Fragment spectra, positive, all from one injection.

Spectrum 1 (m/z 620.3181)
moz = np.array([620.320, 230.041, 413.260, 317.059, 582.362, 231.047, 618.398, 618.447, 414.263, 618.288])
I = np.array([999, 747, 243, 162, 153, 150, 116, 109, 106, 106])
Not annotated. It comes off at 397 s.

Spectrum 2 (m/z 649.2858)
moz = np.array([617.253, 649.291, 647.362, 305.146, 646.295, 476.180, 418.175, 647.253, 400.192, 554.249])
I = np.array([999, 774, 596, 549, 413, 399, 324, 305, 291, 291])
No annotation. It comes off at 237 s.

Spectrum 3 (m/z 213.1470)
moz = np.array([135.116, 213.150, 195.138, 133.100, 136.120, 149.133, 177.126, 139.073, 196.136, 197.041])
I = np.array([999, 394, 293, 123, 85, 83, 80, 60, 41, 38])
ann = ["C10H15+ loss of C2H6O3", "precursor", "C12H19O2+ loss of H2O", "C10H13+ loss of C2H8O3", "", "C11H17+ loss of CH2O2 + H2O", "C12H17O+ loss of 2 H2O", "", "", ""]
C12H21O3+; most likely C12H20O3 as [M+H]+. No structure assigned. Estimated probability 0.92. It comes off at 161 s.
Structure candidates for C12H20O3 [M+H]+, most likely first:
- cucurbic acid, CCC=CCC1C(O)CCC1CC(=O)O, p=0.49
- CCC=CCC1CCC(O)C1CC(=O)O, p=0.04
- CCCCCC12OC(=O)CC1CCC2O, p=0.03
- none of these, p=0.44

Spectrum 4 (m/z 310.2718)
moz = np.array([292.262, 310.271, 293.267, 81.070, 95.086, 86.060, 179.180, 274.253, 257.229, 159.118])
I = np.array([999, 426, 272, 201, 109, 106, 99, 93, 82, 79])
ann = ["C19H34NO+ loss of H2O", "precursor", "", "C6H9+", "C7H11+", "C4H8NO+", "C13H23+ loss of C6H13NO2", "C19H32N+ loss of 2 H2O", "", "C12H15+ loss of C7H21NO2"]
Composition C19H36NO2+; not identified further. Estimated probability 1.00. It comes off at 396 s.

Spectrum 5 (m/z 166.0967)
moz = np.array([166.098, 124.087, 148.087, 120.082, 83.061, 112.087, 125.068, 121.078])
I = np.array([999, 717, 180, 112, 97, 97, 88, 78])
ann = ["precursor", "C6H10N3+ loss of C2H2O", "C8H10N3+ loss of H2O", "", "C4H7N2+ loss of C4H5NO", "C5H10N3+ loss of C3H2O", "", ""]
C8H12N3O+; most likely C8H11N3O as [M+H]+. No structure assigned. Class: Organonitrogen compounds. Estimated probability 0.95. It comes off at 792 s.
Structure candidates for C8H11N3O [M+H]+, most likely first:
- N-(4,6-dimethylpyrimidin-2-yl)acetamide, CC(=O)Nc1nc(C)cc(C)n1, p=0.05
- N-(2,5-dimethylpyrimidin-4-yl)acetamide, CC(=O)Nc1nc(C)ncc1C (in silico), p=0.05
- none of these, p=0.90

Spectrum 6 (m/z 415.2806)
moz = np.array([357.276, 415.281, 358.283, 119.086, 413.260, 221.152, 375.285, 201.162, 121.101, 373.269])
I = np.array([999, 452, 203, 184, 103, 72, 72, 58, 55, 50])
ann = ["", "precursor", "", "C9H11+", "", "", "", "", "C9H13+", ""]
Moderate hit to Deoxycholic acid, CC(CCC(=O)O)C1CCC2C3CCC4CC(O)CCC4(C)C3CC(O)C12C; C24H40O4 as [M+Na]+. The formula is firmer than the structure. Could also be Isodeoxycholic acid (CC(CCC(=O)O)C1CCC2C3C(O)CC4CCCCC4(C)C3CC(O)C12C). It comes off at 410 s.

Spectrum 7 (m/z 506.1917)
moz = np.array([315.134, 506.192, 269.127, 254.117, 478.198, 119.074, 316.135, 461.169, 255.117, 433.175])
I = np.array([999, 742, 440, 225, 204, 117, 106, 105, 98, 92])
ann = ["C17H19N2O4+ loss of C10H9NO3", "precursor", "C16H17N2O2+", "C16H16NO2+", "C26H28N3O6+ loss of CO", "", "", "C26H25N2O6+ loss of CH3NO", "", "C25H25N2O5+ loss of C2H3NO2"]
C27H28N3O7+; most likely C27H27N3O7 as [M+H]+. No structure assigned. Estimated probability 0.96. It comes off at 145 s.
Structure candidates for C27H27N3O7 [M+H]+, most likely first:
- NC1Cc2ccc(O)c(c2)Oc2ccc(cc2)CC(C(=O)O)NC(=O)C(Cc2ccc(O)cc2)NC1=O (in silico), p=0.14
- NC1Cc2ccc(cc2)Oc2cc(ccc2O)CC(C(=O)O)N=C(O)C(Cc2ccc(O)cc2)N=C1O (in silico), p=0.03
- none of these, p=0.83

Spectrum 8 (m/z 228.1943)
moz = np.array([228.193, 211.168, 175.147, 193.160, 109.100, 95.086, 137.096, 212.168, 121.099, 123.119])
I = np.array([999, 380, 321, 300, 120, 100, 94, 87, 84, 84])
ann = ["precursor", "C13H23O2+ loss of NH3", "C13H19+ loss of 2 H2O + NH3", "C13H21O+ loss of H2O + NH3", "C8H13+ loss of C5H13NO2", "C7H11+ loss of C6H15NO2", "", "", "", ""]
Composition C13H26NO2+; not identified further. Estimated probability 0.99. It comes off at 316 s.

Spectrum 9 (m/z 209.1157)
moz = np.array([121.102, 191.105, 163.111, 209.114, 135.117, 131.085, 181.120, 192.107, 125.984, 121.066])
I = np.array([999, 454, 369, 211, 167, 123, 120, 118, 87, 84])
ann = ["C9H13+ loss of C3H4O3", "C12H15O2+ loss of H2O", "C11H15O+ loss of CH2O2", "", "C10H15+ loss of C2H2O3", "C10H11+ loss of C2H6O3", "", "", "", ""]
Composition C12H17O3+; not identified further. Estimated probability 1.00. It comes off at 161 s.

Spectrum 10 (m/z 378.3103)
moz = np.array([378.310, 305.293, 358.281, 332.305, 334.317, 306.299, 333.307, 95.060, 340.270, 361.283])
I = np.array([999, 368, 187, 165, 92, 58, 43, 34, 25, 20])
ann = ["precursor", "C20H37N2+ loss of C2H3NO2", "", "C21H38N3+ loss of CH2O2", "C21H40N3+ loss of CO2", "", "", "C5H7N2+", "", "C22H37N2O2+ loss of NH3"]
C22H40N3O2+; most likely C22H39N3O2 as [M+H]+. No structure assigned. Class: Carboxylic acids and derivatives. Estimated probability 0.91. It comes off at 372 s.
Structure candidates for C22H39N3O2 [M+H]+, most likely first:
- CCCCCCCCCCCCCCCC1NC(C(=O)O)Cc2[nH]cnc21 (in silico), p=0.19
- none of these, p=0.81

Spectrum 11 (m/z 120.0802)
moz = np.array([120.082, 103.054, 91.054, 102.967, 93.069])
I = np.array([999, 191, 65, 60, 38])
ann = ["precursor", "C8H7+ loss of NH3", "C7H7+ loss of CH3N", "", "C7H9+ loss of HCN"]
Composition C8H10N+; not identified further. Estimated probability 1.00. It comes off at 81 s.

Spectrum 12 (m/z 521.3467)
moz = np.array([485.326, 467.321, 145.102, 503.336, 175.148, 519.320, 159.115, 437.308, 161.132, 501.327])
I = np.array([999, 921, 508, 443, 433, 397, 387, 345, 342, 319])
ann = ["C30H45O5+ loss of 2 H2O", "", "C11H13+", "C30H47O6+ loss of H2O", "C13H19+", "", "C12H15+", "", "C12H17+", ""]
Composition C30H49O7+; not identified further. Estimated probability 0.92. It comes off at 286 s.
Structure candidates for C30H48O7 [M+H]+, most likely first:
- CC1CCC23CCC4(C)C5(C)CCC6C(C)(CC(O)C(O)C6(CO)CO)C5CC(O)C4(OC2=O)C3C1C, p=0.16
- none of these, p=0.84

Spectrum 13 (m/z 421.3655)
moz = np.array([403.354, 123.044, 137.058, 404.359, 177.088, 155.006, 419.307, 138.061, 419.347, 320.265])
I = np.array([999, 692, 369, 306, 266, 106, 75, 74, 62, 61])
ann = ["C27H47O2+ loss of H2O", "C7H7O2+", "C8H9O2+", "", "", "", "", "", "", ""]
C27H49O3+; most likely C27H48O3 as [M+H]+. No structure assigned. Estimated probability 0.92. It comes off at 629 s.

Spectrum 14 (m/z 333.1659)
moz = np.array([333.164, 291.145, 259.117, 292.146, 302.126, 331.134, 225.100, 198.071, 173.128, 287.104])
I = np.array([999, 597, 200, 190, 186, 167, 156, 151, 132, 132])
Unknown. It comes off at 167 s.

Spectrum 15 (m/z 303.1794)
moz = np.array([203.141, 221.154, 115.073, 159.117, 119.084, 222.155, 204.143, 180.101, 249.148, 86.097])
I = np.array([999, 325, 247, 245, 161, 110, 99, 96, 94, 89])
ann = ["C14H19O+ loss of CH8O5", "C14H21O2+ loss of CH6O4", "", "C12H15+ loss of C3H12O6", "C9H11+ loss of C6H16O6", "", "", "", "C15H21O3+ loss of 3 H2O", ""]
Composition C15H27O6+; not identified further. This ion alone may not settle the call. Estimated probability 0.90. It comes off at 177 s.

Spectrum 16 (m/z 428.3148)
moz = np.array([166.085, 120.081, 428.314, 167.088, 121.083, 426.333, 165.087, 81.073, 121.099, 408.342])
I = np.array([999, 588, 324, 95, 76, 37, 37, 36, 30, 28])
ann = ["C9H12NO2+", "C8H10N+", "precursor", "", "", "", "", "", "C9H13+", ""]
[M+H]+ of C27H41NO3. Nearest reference: FA 18:2 amide of phenylalanine; the fit is partial. Double-bond position and branching are not determined. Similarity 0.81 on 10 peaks. It comes off at 591 s.

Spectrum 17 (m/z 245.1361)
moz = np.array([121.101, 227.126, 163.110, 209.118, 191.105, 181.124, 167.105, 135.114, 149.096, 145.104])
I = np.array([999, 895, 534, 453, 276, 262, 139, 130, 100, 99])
ann = ["C9H13+ loss of C3H8O5", "C12H19O4+ loss of H2O", "C11H15O+ loss of CH6O4", "C12H17O3+ loss of 2 H2O", "C12H15O2+ loss of 3 H2O", "", "C10H15O2+ loss of C2H6O3", "", "C10H13O+ loss of C2H8O4", ""]
C12H21O5+; most likely C12H20O5 as [M+H]+. No structure assigned. Estimated probability 0.94. It comes off at 162 s.

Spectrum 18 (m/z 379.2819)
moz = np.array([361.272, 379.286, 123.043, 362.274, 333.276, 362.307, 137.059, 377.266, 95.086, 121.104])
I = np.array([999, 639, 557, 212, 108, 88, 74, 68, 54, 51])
ann = ["C23H37O3+ loss of H2O", "precursor", "C7H7O2+", "", "C22H37O2+ loss of CH2O2", "", "C8H9O2+", "", "C7H11+", ""]
C23H39O4+; most likely C23H38O4 as [M+H]+. No structure assigned. Estimated probability 0.95. It comes off at 505 s.
Structure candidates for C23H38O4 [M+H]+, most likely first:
- 17-(3,5-dihydroxyphenyl)heptadecanoic acid, O=C(O)CCCCCCCCCCCCCCCCc1cc(O)cc(O)c1 (in silico), p=0.10
- none of these, p=0.90

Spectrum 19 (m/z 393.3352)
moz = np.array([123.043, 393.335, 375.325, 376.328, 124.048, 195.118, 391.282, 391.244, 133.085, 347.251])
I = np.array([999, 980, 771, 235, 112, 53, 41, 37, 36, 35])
ann = ["C7H7O2+", "precursor", "C25H43O2+ loss of H2O", "", "", "", "", "", "", ""]
C25H45O3+; most likely C25H44O3 as [M+H]+. No structure assigned. Estimated probability 0.92. It comes off at 583 s.

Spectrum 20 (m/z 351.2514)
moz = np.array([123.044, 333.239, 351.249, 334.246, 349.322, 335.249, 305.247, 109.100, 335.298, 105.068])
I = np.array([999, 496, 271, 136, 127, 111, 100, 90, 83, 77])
ann = ["C7H7O2+", "C21H33O3+ loss of H2O", "precursor", "", "", "", "C20H33O2+ loss of CH2O2", "C8H13+", "", ""]
Composition C21H35O4+; not identified further. Estimated probability 0.98. It comes off at 455 s.

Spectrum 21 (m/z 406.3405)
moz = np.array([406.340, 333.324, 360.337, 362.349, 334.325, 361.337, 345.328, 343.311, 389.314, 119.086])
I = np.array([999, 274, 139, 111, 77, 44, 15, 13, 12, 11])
ann = ["precursor", "C22H41N2+ loss of C2H3NO2", "C23H42N3+ loss of CH2O2", "C23H44N3+ loss of CO2", "", "", "C23H41N2+ loss of CH3NO2", "C23H39N2+ loss of CH5NO2", "C24H41N2O2+ loss of NH3", "C9H11+"]
C24H44N3O2+; most likely C24H43N3O2 as [M+H]+. No structure assigned. Class: Carboxylic acids and derivatives. Estimated probability 0.96. It comes off at 420 s.

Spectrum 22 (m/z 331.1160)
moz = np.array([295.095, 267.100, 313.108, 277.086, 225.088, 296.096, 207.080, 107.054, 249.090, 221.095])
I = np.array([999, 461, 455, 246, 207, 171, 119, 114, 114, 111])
ann = ["C18H15O4+ loss of 2 H2O", "C17H15O3+ loss of CH2O2 + H2O", "C18H17O5+ loss of H2O", "C18H13O3+ loss of 3 H2O", "C15H13O2+ loss of C3H6O4", "", "C15H11O+ loss of C3H8O5", "", "C17H13O2+ loss of CH6O4", "C16H13O+ loss of C2H6O5"]
Ion formula probably C18H19O6+. Estimated probability 0.73. It comes off at 209 s.

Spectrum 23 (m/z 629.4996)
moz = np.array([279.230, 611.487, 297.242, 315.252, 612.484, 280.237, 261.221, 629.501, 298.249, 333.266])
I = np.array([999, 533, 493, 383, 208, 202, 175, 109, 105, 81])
ann = ["C18H31O2+", "C36H67O7+ loss of H2O", "C18H33O3+", "C18H35O4+", "", "", "C18H29O+", "precursor", "", ""]
Composition C36H69O8+; not identified further. Estimated probability 0.93. It comes off at 370 s.

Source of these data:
Sample origin: Mus musculus
Acquired on: maXis
Time: 6 months
Treatment: normal chow diet
Extract: ethanol-water (9:1)
Antibiotics: none
Material: feces
Method: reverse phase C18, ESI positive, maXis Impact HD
Strain: C57Bl/6
Dataset: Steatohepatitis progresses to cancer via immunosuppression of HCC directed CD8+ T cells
